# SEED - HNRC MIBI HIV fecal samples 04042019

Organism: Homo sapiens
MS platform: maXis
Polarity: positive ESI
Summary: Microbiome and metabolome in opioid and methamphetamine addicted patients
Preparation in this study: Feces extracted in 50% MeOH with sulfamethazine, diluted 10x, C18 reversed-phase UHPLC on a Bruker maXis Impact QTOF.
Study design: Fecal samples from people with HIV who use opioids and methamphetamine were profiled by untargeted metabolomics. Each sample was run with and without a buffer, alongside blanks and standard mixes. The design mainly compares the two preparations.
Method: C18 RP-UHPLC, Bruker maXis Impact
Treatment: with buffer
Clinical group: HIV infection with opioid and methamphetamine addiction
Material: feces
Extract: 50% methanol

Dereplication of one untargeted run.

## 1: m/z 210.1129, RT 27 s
strong (>30%): 110.060 [C6H8NO+]
medium (5-30%): 67.041 83.048 [C5H7O+] 101.058 210.114 [precursor]
-> Likely formula C11H15NO3 ([M+H]+, ion C11H16NO3+). (p = 0.91)

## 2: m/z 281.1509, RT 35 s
strong (>30%): 136.076 [C8H10NO+ tyrosine immonium]
medium (5-30%): 72.080 [C4H10N+ valine immonium] 91.054 [C7H7+ benzyl/tropylium] 119.051 137.079 145.019 165.055 [C9H9O3+]
weak (<5%): 107.049
-> Putatively Tyrosyl-Valine (C14H20N2O4, [M+H]+): NC(Cc1ccc(O)cc1)C(=O)NC(C(=O)O)C(C)C. Compound class: Carboxylic acids and derivatives.

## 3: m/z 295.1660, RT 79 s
strong (>30%): 136.077 [C8H10NO+]
medium (5-30%): 86.097 [C5H12N+] 91.054 [C7H7+] 110.071 119.049 [C8H7O+] 137.081 197.130
-> H-Tyr-Leu-OH, CC(C)CC(NC(=O)C(N)Cc1ccc(O)cc1)C(=O)O or a close isomer (C15H22N2O4, [M+H]+). Class: Carboxylic acids and derivatives. (p = 0.95).
Candidates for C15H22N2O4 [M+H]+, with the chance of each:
  H-Tyr-Leu-OH, CC(C)CC(NC(=O)C(N)Cc1ccc(O)cc1)C(=O)O 40%
  H-Tyr-Ile-OH, CCC(C)C(NC(=O)C(N)Cc1ccc(O)cc1)C(=O)O 9%
  other 51%

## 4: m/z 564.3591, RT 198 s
strong (>30%): 89.060 [C4H9O2+] 133.086 [C6H13O3+] 177.112 [C8H17O4+]
medium (5-30%): 103.038 129.102 134.088 175.095 221.139 [C10H21O5+] 547.334 [C24H51O13+]
weak (<5%): 131.071 [C6H11O3+]
-> C24H50O13, [M+NH4]+: dodecaethylene glycol or an isomer (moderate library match). OCCOCCOCCOCCOCCOCCOCCOCCOCCOCCOCCOCCO. Compound class: Organic oxygen compounds / Organooxygen compounds.

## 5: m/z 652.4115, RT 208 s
strong (>30%): 89.060 [C4H9O2+] 133.086 [C6H13O3+] 177.113 [C8H17O4+]
medium (5-30%): 87.044 [C4H7O2+] 134.090 175.096 [C8H15O4+] 635.385 [C28H59O15+] 636.390 652.408 [precursor]
weak (<5%): 221.137
-> C28H58O15, [M+NH4]+: HO-PEG14-OH or an isomer (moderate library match). OCCOCCOCCOCCOCCOCCOCCOCCOCCOCCOCCOCCOCCOCCO

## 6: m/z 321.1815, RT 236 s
strong (>30%): 108.081 [C7H10N+] 136.076 [C8H10NO+] 150.091 [C9H12NO+] 168.102 [C9H14NO2+] 178.087 [C10H12NO2+]
medium (5-30%): 83.088 126.091 [C7H12NO+] 137.079 196.096 [C10H14NO3+] 275.177 [C16H23N2O2+]
-> Likely formula C17H24N2O4 ([M+H]+, ion C17H25N2O4+). (p = 0.90)

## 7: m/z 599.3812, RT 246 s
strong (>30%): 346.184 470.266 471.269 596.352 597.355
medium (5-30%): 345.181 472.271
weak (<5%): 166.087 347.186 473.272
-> Unknown.

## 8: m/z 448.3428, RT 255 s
strong (>30%): 430.333 [C27H44NO3+] 431.337
medium (5-30%): 128.071 [C6H10NO2+] 161.133 [C12H17+] 273.221 [C19H29O+] 432.338
weak (<5%): 255.212 [C19H27+] 428.314 429.321 448.340 [precursor]
-> The ion is C27H46NO4+. Class: Steroids and steroid derivatives. (p = 1.00)

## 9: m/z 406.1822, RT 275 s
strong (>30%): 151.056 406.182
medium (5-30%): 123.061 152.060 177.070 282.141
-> The ion is C22H26F2NO4+. Class: Benzopyrans. (p = 0.91)

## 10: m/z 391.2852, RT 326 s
strong (>30%): 147.117 [C11H15+] 159.118 [C12H15+] 161.133 [C12H17+] 199.148 [C15H19+] 201.164 [C15H21+] 215.180 [C16H23+] 309.258 [C23H33+] 327.269 [C23H35O+] 337.254 [C24H33O+] 355.264 [C24H35O2+]
-> [M+H]+, C24H38O4, CC(CCC(=O)O)C1CCC2C3CCC4CC(O)CCC4(C)C3CC(=O)C12C, 12-Ketolithocholic acid [level 2]

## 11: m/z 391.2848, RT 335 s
strong (>30%): 145.101 [C11H13+] 309.258 [C23H33+] 355.263 [C24H35O2+]
medium (5-30%): 149.132 [C11H17+] 199.148 [C15H19+] 201.164 [C15H21+] 213.164 [C16H21+] 215.179 [C16H23+] 310.261 337.254 [C24H33O+]
-> Level 2: 12-Ketolithocholic acid | C24H38O4 | [M+H]+ | CC(CCC(=O)O)C1CCC2C3CCC4CC(O)CCC4(C)C3CC(=O)C12C. (Lipids and lipid-like molecules / Steroids and steroid derivatives)

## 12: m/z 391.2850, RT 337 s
strong (>30%): 145.101 [C11H13+] 309.258 [C23H33+] 355.264 [C24H35O2+]
medium (5-30%): 147.117 [C11H15+] 149.132 [C11H17+] 199.149 [C15H19+] 213.165 [C16H21+] 215.179 [C16H23+] 310.261 337.253 [C24H33O+]
-> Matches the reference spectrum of 12-Ketolithocholic acid. Formula C24H38O4, ion [M+H]+, structure CC(CCC(=O)O)C1CCC2C3CCC4CC(O)CCC4(C)C3CC(=O)C12C. Isomers are not excluded.
